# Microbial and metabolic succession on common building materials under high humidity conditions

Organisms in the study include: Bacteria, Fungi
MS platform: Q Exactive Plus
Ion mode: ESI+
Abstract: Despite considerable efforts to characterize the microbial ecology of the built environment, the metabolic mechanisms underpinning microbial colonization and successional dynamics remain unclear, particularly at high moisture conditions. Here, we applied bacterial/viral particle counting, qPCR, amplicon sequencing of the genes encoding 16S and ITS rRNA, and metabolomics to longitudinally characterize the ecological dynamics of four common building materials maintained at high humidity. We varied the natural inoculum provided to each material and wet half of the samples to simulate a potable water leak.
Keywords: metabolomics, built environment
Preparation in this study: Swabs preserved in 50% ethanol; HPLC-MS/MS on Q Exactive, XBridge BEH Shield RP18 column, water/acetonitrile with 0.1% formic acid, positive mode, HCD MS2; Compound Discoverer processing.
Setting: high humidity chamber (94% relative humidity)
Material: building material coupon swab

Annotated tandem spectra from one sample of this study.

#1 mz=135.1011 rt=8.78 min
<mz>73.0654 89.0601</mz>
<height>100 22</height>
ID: Ion formula C6H15O3+; adduct and structure open. Confidence 1.00.
Peaks: 89.0601 C4H9O2+ loss of C2H6O; 73.0654 C4H9O+ loss of C2H6O2

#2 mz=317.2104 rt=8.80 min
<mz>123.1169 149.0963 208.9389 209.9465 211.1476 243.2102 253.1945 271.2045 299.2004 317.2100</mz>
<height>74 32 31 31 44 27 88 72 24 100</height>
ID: Ion formula C20H29O3+; adduct and structure open. Confidence 1.00.
Peaks: 317.2100 C20H29O3+ (precursor); 299.2004 C20H27O2+ loss of H2O; 271.2045 C19H27O+ loss of CH2O2; 253.1945 C19H25+ loss of CH2O2 + H2O; 243.2102 C18H27+ loss of C2H2O3; 211.1476 C16H19+ loss of C4H10O3; 149.0963 C10H13O+ loss of C10H16O2; 123.1169 C9H15+ loss of C11H14O3

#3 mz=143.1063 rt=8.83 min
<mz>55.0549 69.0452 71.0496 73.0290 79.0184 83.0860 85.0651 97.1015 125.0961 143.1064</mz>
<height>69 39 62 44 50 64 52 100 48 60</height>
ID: Ion formula C8H15O2+; adduct and structure open. May be an in-source fragment. Confidence 1.00.
Peaks: 143.1064 C8H15O2+ (precursor); 125.0961 C8H13O+ loss of H2O; 97.1015 C7H13+ loss of CH2O2; 85.0651 C5H9O+ loss of C3H6O; 83.0860 C6H11+ loss of C2H4O2; 73.0290 C3H5O2+ loss of C5H10; 71.0496 C4H7O+ loss of C4H8O; 55.0549 C4H7+ loss of C4H8O2

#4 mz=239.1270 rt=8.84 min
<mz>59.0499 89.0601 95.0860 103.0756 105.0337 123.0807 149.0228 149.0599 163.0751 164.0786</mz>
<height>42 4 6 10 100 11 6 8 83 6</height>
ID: C13H19O4+; most likely C13H18O4 as [M+H]+. No structure assigned. Confidence 0.97.
Ranked candidates for C13H18O4 [M+H]+: 2-[2-(2-methoxyethoxy)ethoxy]-1-phenylethanone, COCCOCCOCC(=O)c1ccccc1: 0.14; 1-(2-hydroxypropoxy)propan-2-yl benzoate, CC(O)COCC(C)OC(=O)c1ccccc1: 0.09; none of these: 0.77
Peaks: 163.0751 C10H11O2+ loss of C3H8O2; 149.0599 C9H9O2+ loss of C4H10O2; 123.0807 C8H11O+ loss of C5H8O3; 105.0337 C7H5O+ loss of C6H14O3; 103.0756 C5H11O2+ loss of C8H8O2; 95.0860 C7H11+ loss of C6H8O4; 89.0601 C4H9O2+ loss of C9H10O2; 59.0499 C3H7O+ loss of C10H12O3

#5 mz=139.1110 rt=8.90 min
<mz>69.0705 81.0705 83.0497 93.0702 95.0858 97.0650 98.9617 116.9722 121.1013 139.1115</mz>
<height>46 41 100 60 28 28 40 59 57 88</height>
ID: Ion formula C9H15O+; adduct and structure open. May be an in-source fragment. Confidence 1.00.
Peaks: 139.1115 C9H15O+ (precursor); 121.1013 C9H13+ loss of H2O; 97.0650 C6H9O+ loss of C3H6; 95.0858 C7H11+ loss of C2H4O; 93.0702 C7H9+ loss of C2H6O; 83.0497 C5H7O+ loss of C4H8; 81.0705 C6H9+ loss of C3H6O; 69.0705 C5H9+ loss of C4H6O

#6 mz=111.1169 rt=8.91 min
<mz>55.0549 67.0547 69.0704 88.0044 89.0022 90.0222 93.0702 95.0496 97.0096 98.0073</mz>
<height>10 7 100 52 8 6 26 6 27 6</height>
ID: Ion formula C8H15+; adduct and structure open. May be an in-source fragment. Confidence 1.00.
Peaks: 69.0704 C5H9+ loss of C3H6; 67.0547 C5H7+ loss of C3H8; 55.0549 C4H7+ loss of C4H8

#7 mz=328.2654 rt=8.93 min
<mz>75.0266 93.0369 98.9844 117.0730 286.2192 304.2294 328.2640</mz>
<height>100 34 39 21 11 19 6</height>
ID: Unknown.

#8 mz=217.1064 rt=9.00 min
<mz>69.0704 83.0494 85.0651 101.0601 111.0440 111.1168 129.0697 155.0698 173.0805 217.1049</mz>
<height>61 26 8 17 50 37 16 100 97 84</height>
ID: No confident match or formula.

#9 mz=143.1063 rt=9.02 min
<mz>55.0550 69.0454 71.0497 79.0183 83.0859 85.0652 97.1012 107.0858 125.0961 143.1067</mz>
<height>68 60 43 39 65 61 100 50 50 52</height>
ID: C8H15O2+; most likely C8H14O2 as [M+H]+. No structure assigned. Confidence 0.95.
Ranked candidates for C8H14O2 [M+H]+: CCCC1CCCC(=O)O1: 0.14; Cyclohexyl acetate, CC(=O)OC1CCCCC1: 0.07; hex-2-enyl acetate, CCCC=CCOC(C)=O: 0.03; none of these: 0.76
Peaks: 143.1067 C8H15O2+ (precursor); 125.0961 C8H13O+ loss of H2O; 107.0858 C8H11+ loss of 2 H2O; 97.1012 C7H13+ loss of CH2O2; 85.0652 C5H9O+ loss of C3H6O; 83.0859 C6H11+ loss of C2H4O2; 71.0497 C4H7O+ loss of C4H8O; 55.0550 C4H7+ loss of C4H8O2

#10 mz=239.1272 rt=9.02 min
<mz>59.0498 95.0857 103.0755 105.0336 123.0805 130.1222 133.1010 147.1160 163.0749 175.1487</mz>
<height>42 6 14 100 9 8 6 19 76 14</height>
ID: C13H19O4+; most likely C13H18O4 as [M+H]+. No structure assigned. Confidence 0.96.
Ranked candidates for C13H18O4 [M+H]+: 2-[2-(2-methoxyethoxy)ethoxy]-1-phenylethanone, COCCOCCOCC(=O)c1ccccc1: 0.14; 1-(2-hydroxypropoxy)propan-2-yl benzoate, CC(O)COCC(C)OC(=O)c1ccccc1: 0.09; none of these: 0.77
Peaks: 163.0749 C10H11O2+ loss of C3H8O2; 147.1160 C11H15+ loss of C2H4O4; 133.1010 C10H13+ loss of C3H6O4; 123.0805 C8H11O+ loss of C5H8O3; 105.0336 C7H5O+ loss of C6H14O3; 103.0755 C5H11O2+ loss of C8H8O2; 95.0857 C7H11+ loss of C6H8O4; 59.0498 C3H7O+ loss of C10H12O3

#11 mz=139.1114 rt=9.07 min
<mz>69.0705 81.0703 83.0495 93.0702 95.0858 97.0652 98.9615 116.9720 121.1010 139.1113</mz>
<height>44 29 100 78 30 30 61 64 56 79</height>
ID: Ion formula C9H15O+; adduct and structure open. Confidence 1.00.
Ranked candidates for C9H14O [M+H]+: 2,4-Nonadienal, CCCCC=CC=CC=O: 0.15; Isophorone, CC1=CC(=O)CC(C)(C)C1: 0.10; CC(C)C1C=CC(=O)CC1: 0.04; none of these: 0.71
Peaks: 139.1113 C9H15O+ (precursor); 121.1010 C9H13+ loss of H2O; 97.0652 C6H9O+ loss of C3H6; 95.0858 C7H11+ loss of C2H4O; 93.0702 C7H9+ loss of C2H6O; 83.0495 C5H7O+ loss of C4H8; 81.0703 C6H9+ loss of C3H6O; 69.0705 C5H9+ loss of C4H6O

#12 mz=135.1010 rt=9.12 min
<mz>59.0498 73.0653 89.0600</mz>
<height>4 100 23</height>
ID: Ion formula C6H15O3+; adduct and structure open. Confidence 1.00.
Peaks: 89.0600 C4H9O2+ loss of C2H6O; 73.0653 C4H9O+ loss of C2H6O2; 59.0498 C3H7O+ loss of C3H8O2

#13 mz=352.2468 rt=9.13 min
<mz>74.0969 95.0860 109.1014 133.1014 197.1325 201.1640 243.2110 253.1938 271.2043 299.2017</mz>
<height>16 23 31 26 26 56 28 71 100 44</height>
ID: C20H34NO4+; most likely C20H30O4 as [M+NH4]+. No structure assigned. Confidence 0.96.
Ranked candidates for C20H30O4 [M+NH4]+: CC12CCC3(C1)C(=O)CC1C(C)(C(=O)O)CCCC1(C)C3C(O)C2: 0.06; CC12CCOC1C1C(=O)CC3C(C)(C(=O)O)CCCC3(C)C1CC2: 0.05; none of these: 0.89
Peaks: 299.2017 C20H27O2+ loss of 2 H2O + NH3; 271.2043 C19H27O+ loss of CH7NO3; 253.1938 C19H25+ loss of CH9NO4; 243.2110 C18H27+ loss of C2H7NO4; 201.1640 C15H21+ loss of C5H13NO4; 133.1014 C10H13+; 109.1014 C8H13+; 95.0860 C7H11+

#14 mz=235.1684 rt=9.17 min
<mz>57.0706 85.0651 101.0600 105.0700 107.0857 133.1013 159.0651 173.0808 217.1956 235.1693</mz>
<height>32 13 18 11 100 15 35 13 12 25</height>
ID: Ion formula C15H23O2+; adduct and structure open. Confidence 1.00.
Ranked candidates for C15H22O2 [M+H]+: Deca-4,6-diyn-1-yl 3-methylbutanoate, CCCC#CC#CCCCOC(=O)CC(C)C: 0.08; 8-tricyclo[5.2.1.02,6]dec-2(6)-enyl 2-methylbutanoate, CCC(C)C(=O)OC1CC2CC1C1=C2CCC1: 0.07; none of these: 0.85
Peaks: 235.1693 C15H23O2+ (precursor); 133.1013 C10H13+ loss of C5H10O2; 107.0857 C8H11+ loss of C7H12O2; 105.0700 C8H9+ loss of C7H14O2; 101.0600 C5H9O2+ loss of C10H14; 85.0651 C5H9O+ loss of C10H14O; 57.0706 C4H9+ loss of C11H14O2

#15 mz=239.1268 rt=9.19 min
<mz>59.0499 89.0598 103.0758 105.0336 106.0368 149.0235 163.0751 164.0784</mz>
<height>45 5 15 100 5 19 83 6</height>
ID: C13H19O4+; most likely C13H18O4 as [M+H]+. No structure assigned. Confidence 0.99.
Ranked candidates for C13H18O4 [M+H]+: 2-[2-(2-methoxyethoxy)ethoxy]-1-phenylethanone, COCCOCCOCC(=O)c1ccccc1: 0.14; 1-(2-hydroxypropoxy)propan-2-yl benzoate, CC(O)COCC(C)OC(=O)c1ccccc1: 0.09; none of these: 0.77
Peaks: 163.0751 C10H11O2+ loss of C3H8O2; 105.0336 C7H5O+ loss of C6H14O3; 103.0758 C5H11O2+ loss of C8H8O2; 89.0598 C4H9O2+ loss of C9H10O2; 59.0499 C3H7O+ loss of C10H12O3

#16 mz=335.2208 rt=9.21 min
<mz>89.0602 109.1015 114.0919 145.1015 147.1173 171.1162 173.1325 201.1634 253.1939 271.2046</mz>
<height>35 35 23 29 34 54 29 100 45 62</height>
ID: Ion formula C20H31O4+; adduct and structure open. Confidence 1.00.
Peaks: 271.2046 C19H27O+ loss of CH2O2 + H2O; 253.1939 C19H25+ loss of CH6O4; 201.1634 C15H21+ loss of C5H10O4; 173.1325 C13H17+ loss of C7H14O4; 171.1162 C13H15+ loss of C7H16O4; 147.1173 C11H15+ loss of C9H16O4; 145.1015 C11H13+ loss of C9H18O4; 109.1015 C8H13+

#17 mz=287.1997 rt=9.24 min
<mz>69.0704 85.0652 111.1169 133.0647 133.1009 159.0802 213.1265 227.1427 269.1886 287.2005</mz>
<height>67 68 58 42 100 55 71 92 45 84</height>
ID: Ion formula C19H27O2+; adduct and structure open. Confidence 1.00.
Peaks: 287.2005 C19H27O2+ (precursor); 269.1886 C19H25O+ loss of H2O; 227.1427 C16H19O+ loss of C3H8O; 213.1265 C15H17O+ loss of C4H10O; 159.0802 C11H11O+ loss of C8H16O; 133.1009 C10H13+ loss of C9H14O2; 133.0647 C9H9O+ loss of C10H18O; 111.1169 C8H15+ loss of C11H12O2; 85.0652 C5H9O+; 69.0704 C5H9+

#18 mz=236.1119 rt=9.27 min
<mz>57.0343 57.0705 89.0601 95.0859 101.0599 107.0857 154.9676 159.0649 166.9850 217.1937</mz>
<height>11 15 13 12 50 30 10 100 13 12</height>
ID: C9H18NO6+; most likely C9H14O6 as [M+NH4]+. No structure assigned. Confidence 0.95.
Ranked candidates for C9H14O6 [M+NH4]+: 1,1-diacetyloxypropan-2-yl acetate, CC(=O)OC(C)C(OC(C)=O)OC(C)=O: 0.24; triacetin, CC(=O)OCC(COC(C)=O)OC(C)=O: 0.22; none of these: 0.54
Peaks: 159.0649 C7H11O4+ loss of C2H7NO2; 107.0857 C8H11+ loss of CH7NO6; 101.0599 C5H9O2+ loss of C4H9NO4; 95.0859 C7H11+ loss of C2H7NO6; 89.0601 C4H9O2+ loss of C5H9NO4; 57.0705 C4H9+ loss of C5H9NO6; 57.0343 C3H5O+ loss of C6H13NO5

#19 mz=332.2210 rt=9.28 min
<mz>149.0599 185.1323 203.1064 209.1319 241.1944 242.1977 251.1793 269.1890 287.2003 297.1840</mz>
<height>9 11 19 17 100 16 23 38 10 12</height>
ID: C20H30NO3+; most likely C20H26O3 as [M+NH4]+. No structure assigned. Confidence 0.97.
Ranked candidates for C20H26O3 [M+NH4]+: CC(C)c1ccc2c(c1)C(=O)C(O)C1C(C)(C=O)CCCC21C: 0.08; CC(C)c1ccc2c(c1)C(=O)CC1C(C)(OC=O)CCCC21C: 0.06; CC(C)c1ccc2c(c1)C(=O)CC1C(C)(C(=O)O)CCCC21C: 0.05; none of these: 0.81
Peaks: 297.1840 C20H25O2+ loss of H2O + NH3; 287.2003 C19H27O2+ loss of CH3NO; 269.1890 C19H25O+ loss of CH5NO2; 251.1793 C19H23+ loss of CH7NO3; 241.1944 C18H25+ loss of C2H5NO3; 203.1064 C13H15O2+ loss of C7H15NO; 185.1323 C14H17+ loss of C6H13NO3; 149.0599 C9H9O2+ loss of C11H21NO

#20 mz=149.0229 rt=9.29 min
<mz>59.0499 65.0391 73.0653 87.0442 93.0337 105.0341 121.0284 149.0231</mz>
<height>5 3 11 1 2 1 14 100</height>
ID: Ion formula C8H5O3+; adduct and structure open. May be an in-source fragment. Confidence 1.00.
Peaks: 149.0231 C8H5O3+ (precursor); 121.0284 C7H5O2+ loss of CO; 105.0341 C7H5O+ loss of CO2; 93.0337 C6H5O+ loss of C2O2; 65.0391 C5H5+ loss of C3O3

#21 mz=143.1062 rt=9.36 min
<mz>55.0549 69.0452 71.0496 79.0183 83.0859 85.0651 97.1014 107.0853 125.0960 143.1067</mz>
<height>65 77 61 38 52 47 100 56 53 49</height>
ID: C8H15O2+; most likely C8H14O2 as [M+H]+. No structure assigned. Confidence 0.97.
Ranked candidates for C8H14O2 [M+H]+: CCCC1CCCC(=O)O1: 0.15; Cyclohexyl acetate, CC(=O)OC1CCCCC1: 0.07; hex-2-enyl acetate, CCCC=CCOC(C)=O: 0.03; none of these: 0.75
Peaks: 143.1067 C8H15O2+ (precursor); 125.0960 C8H13O+ loss of H2O; 107.0853 C8H11+ loss of 2 H2O; 97.1014 C7H13+ loss of CH2O2; 85.0651 C5H9O+ loss of C3H6O; 83.0859 C6H11+ loss of C2H4O2; 71.0496 C4H7O+ loss of C4H8O; 55.0549 C4H7+ loss of C4H8O2

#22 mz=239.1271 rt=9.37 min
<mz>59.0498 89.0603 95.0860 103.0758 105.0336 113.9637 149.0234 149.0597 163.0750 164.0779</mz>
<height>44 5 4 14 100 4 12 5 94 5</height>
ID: C13H19O4+; most likely C13H18O4 as [M+H]+. No structure assigned. Confidence 0.99.
Ranked candidates for C13H18O4 [M+H]+: 2-[2-(2-methoxyethoxy)ethoxy]-1-phenylethanone, COCCOCCOCC(=O)c1ccccc1: 0.14; 1-(2-hydroxypropoxy)propan-2-yl benzoate, CC(O)COCC(C)OC(=O)c1ccccc1: 0.09; none of these: 0.77
Peaks: 163.0750 C10H11O2+ loss of C3H8O2; 149.0597 C9H9O2+ loss of C4H10O2; 105.0336 C7H5O+ loss of C6H14O3; 103.0758 C5H11O2+ loss of C8H8O2; 95.0860 C7H11+ loss of C6H8O4; 89.0603 C4H9O2+ loss of C9H10O2; 59.0498 C3H7O+ loss of C10H12O3

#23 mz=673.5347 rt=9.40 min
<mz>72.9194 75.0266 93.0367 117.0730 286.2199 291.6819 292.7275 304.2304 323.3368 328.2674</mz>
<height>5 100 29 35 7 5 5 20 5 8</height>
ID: Unassigned.

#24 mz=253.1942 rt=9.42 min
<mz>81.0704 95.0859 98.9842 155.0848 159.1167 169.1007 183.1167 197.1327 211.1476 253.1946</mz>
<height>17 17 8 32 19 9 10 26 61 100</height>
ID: Ion formula C19H25+; adduct and structure open. Confidence 1.00.
Peaks: 253.1946 C19H25+ (precursor); 211.1476 C16H19+ loss of C3H6; 197.1327 C15H17+ loss of C4H8; 183.1167 C14H15+ loss of C5H10; 169.1007 C13H13+ loss of C6H12; 159.1167 C12H15+ loss of C7H10; 155.0848 C12H11+ loss of C7H14; 95.0859 C7H11+ loss of C12H14; 81.0704 C6H9+ loss of C13H16

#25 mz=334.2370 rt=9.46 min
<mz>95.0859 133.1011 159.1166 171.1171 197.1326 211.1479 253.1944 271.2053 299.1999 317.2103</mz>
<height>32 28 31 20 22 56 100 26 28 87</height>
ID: Ion formula C20H32NO3+; adduct and structure open. Confidence 1.00.
Peaks: 317.2103 C20H29O3+ loss of NH3; 299.1999 C20H27O2+ loss of H2O + NH3; 271.2053 C19H27O+ loss of CH5NO2; 253.1944 C19H25+ loss of CH7NO3; 171.1171 C13H15+ loss of C7H17NO3; 159.1166 C12H15+ loss of C8H17NO3; 133.1011 C10H13+; 95.0859 C7H11+

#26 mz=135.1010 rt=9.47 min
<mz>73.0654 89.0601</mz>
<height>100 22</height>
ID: Ion formula C6H15O3+; adduct and structure open. Confidence 1.00.
Peaks: 89.0601 C4H9O2+ loss of C2H6O; 73.0654 C4H9O+ loss of C2H6O2

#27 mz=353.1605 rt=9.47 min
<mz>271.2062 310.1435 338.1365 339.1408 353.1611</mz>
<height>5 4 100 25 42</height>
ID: Not annotated.

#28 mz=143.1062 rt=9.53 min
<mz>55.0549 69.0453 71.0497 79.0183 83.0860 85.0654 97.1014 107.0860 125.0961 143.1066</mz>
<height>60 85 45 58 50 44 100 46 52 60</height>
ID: C8H15O2+; most likely C8H14O2 as [M+H]+. No structure assigned. Confidence 0.96.
Ranked candidates for C8H14O2 [M+H]+: CCCC1CCCC(=O)O1: 0.15; Cyclohexyl acetate, CC(=O)OC1CCCCC1: 0.07; hex-2-enyl acetate, CCCC=CCOC(C)=O: 0.03; none of these: 0.75
Peaks: 143.1066 C8H15O2+ (precursor); 125.0961 C8H13O+ loss of H2O; 107.0860 C8H11+ loss of 2 H2O; 97.1014 C7H13+ loss of CH2O2; 85.0654 C5H9O+ loss of C3H6O; 83.0860 C6H11+ loss of C2H4O2; 71.0497 C4H7O+ loss of C4H8O; 55.0549 C4H7+ loss of C4H8O2

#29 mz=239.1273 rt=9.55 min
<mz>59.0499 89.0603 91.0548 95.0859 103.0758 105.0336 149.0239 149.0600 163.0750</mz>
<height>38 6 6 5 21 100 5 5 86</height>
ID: C13H19O4+; most likely C13H18O4 as [M+H]+. No structure assigned. Confidence 0.99.
Ranked candidates for C13H18O4 [M+H]+: 2-[2-(2-methoxyethoxy)ethoxy]-1-phenylethanone, COCCOCCOCC(=O)c1ccccc1: 0.14; 1-(2-hydroxypropoxy)propan-2-yl benzoate, CC(O)COCC(C)OC(=O)c1ccccc1: 0.09; none of these: 0.77
Peaks: 163.0750 C10H11O2+ loss of C3H8O2; 149.0600 C9H9O2+ loss of C4H10O2; 105.0336 C7H5O+ loss of C6H14O3; 103.0758 C5H11O2+ loss of C8H8O2; 95.0859 C7H11+ loss of C6H8O4; 91.0548 C7H7+ loss of C6H12O4; 89.0603 C4H9O2+ loss of C9H10O2; 59.0499 C3H7O+ loss of C10H12O3

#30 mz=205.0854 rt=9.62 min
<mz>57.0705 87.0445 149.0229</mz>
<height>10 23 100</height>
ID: Ion formula C12H13O3+; adduct and structure open. Confidence 1.00.
Peaks: 149.0229 C8H5O3+ loss of C4H8; 87.0445 C4H7O2+ loss of C8H6O; 57.0705 C4H9+ loss of C8H4O3

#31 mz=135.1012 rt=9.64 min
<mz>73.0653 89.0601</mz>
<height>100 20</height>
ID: Ion formula C6H15O3+; adduct and structure open. Confidence 1.00.
Peaks: 89.0601 C4H9O2+ loss of C2H6O; 73.0653 C4H9O+ loss of C2H6O2

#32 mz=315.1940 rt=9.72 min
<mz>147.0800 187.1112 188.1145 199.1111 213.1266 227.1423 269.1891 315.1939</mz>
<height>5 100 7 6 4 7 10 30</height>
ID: C20H26O3, seen as [M+H]+. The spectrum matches 1,4a-dimethyl-9-oxo-7-propan-2-yl-3,4,10,10a-tetrahydro-2H-phenanthrene-1-carboxylic acid, CC(C)c1ccc2c(c1)C(=O)CC1C(C)(C(=O)O)CCCC21C (MSI level 2).
Peaks: 315.1939 C20H27O3+ (precursor); 269.1891 C19H25O+ loss of CH2O2; 227.1423 C16H19O+ loss of C4H8O2; 213.1266 C15H17O+ loss of C5H10O2; 199.1111 C14H15O+ loss of C6H12O2; 187.1112 C13H15O+ loss of C7H12O2; 147.0800 C10H11O+ loss of C10H16O2

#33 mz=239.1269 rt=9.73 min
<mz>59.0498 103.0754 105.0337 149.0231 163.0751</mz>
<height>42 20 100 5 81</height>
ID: C13H19O4+; most likely C13H18O4 as [M+H]+. No structure assigned. Confidence 0.99.
Ranked candidates for C13H18O4 [M+H]+: 2-[2-(2-methoxyethoxy)ethoxy]-1-phenylethanone, COCCOCCOCC(=O)c1ccccc1: 0.14; 1-(2-hydroxypropoxy)propan-2-yl benzoate, CC(O)COCC(C)OC(=O)c1ccccc1: 0.09; none of these: 0.77
Peaks: 163.0751 C10H11O2+ loss of C3H8O2; 105.0337 C7H5O+ loss of C6H14O3; 103.0754 C5H11O2+ loss of C8H8O2; 59.0498 C3H7O+ loss of C10H12O3

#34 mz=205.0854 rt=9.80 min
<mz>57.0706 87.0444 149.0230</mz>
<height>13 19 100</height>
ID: Ion formula C12H13O3+; adduct and structure open. Confidence 1.00.
Peaks: 149.0230 C8H5O3+ loss of C4H8; 87.0444 C4H7O2+ loss of C8H6O; 57.0706 C4H9+ loss of C8H4O3

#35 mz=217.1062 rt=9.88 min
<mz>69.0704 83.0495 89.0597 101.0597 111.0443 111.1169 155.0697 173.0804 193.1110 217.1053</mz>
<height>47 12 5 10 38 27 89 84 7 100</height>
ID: No confident match or formula.

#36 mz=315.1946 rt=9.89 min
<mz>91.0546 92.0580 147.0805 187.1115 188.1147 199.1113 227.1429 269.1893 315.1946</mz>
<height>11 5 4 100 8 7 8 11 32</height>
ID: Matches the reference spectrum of 1,4a-dimethyl-9-oxo-7-propan-2-yl-3,4,10,10a-tetrahydro-2H-phenanthrene-1-carboxylic acid. Formula C20H26O3, ion [M+H]+, structure CC(C)c1ccc2c(c1)C(=O)CC1C(C)(C(=O)O)CCCC21C.
Peaks: 315.1946 C20H27O3+ (precursor); 269.1893 C19H25O+ loss of CH2O2; 227.1429 C16H19O+ loss of C4H8O2; 199.1113 C14H15O+ loss of C6H12O2; 187.1115 C13H15O+ loss of C7H12O2; 147.0805 C10H11O+ loss of C10H16O2

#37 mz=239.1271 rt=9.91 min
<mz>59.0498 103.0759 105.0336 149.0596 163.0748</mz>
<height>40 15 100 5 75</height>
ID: C13H19O4+; most likely C13H18O4 as [M+H]+. No structure assigned. Confidence 0.99.
Ranked candidates for C13H18O4 [M+H]+: 2-[2-(2-methoxyethoxy)ethoxy]-1-phenylethanone, COCCOCCOCC(=O)c1ccccc1: 0.14; 1-(2-hydroxypropoxy)propan-2-yl benzoate, CC(O)COCC(C)OC(=O)c1ccccc1: 0.09; none of these: 0.77
Peaks: 163.0748 C10H11O2+ loss of C3H8O2; 149.0596 C9H9O2+ loss of C4H10O2; 105.0336 C7H5O+ loss of C6H14O3; 103.0759 C5H11O2+ loss of C8H8O2; 59.0498 C3H7O+ loss of C10H12O3

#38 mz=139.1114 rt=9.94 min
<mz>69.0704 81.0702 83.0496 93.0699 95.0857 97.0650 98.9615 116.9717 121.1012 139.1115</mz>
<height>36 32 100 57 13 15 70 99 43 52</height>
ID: Ion formula C9H15O+; adduct and structure open. Confidence 1.00.
Ranked candidates for C9H14O [M+H]+: 2,4-Nonadienal, CCCCC=CC=CC=O: 0.15; Isophorone, CC1=CC(=O)CC(C)(C)C1: 0.10; CC(C)C1C=CC(=O)CC1: 0.04; none of these: 0.71
Peaks: 139.1115 C9H15O+ (precursor); 121.1012 C9H13+ loss of H2O; 97.0650 C6H9O+ loss of C3H6; 95.0857 C7H11+ loss of C2H4O; 93.0699 C7H9+ loss of C2H6O; 83.0496 C5H7O+ loss of C4H8; 81.0702 C6H9+ loss of C3H6O; 69.0704 C5H9+ loss of C4H6O
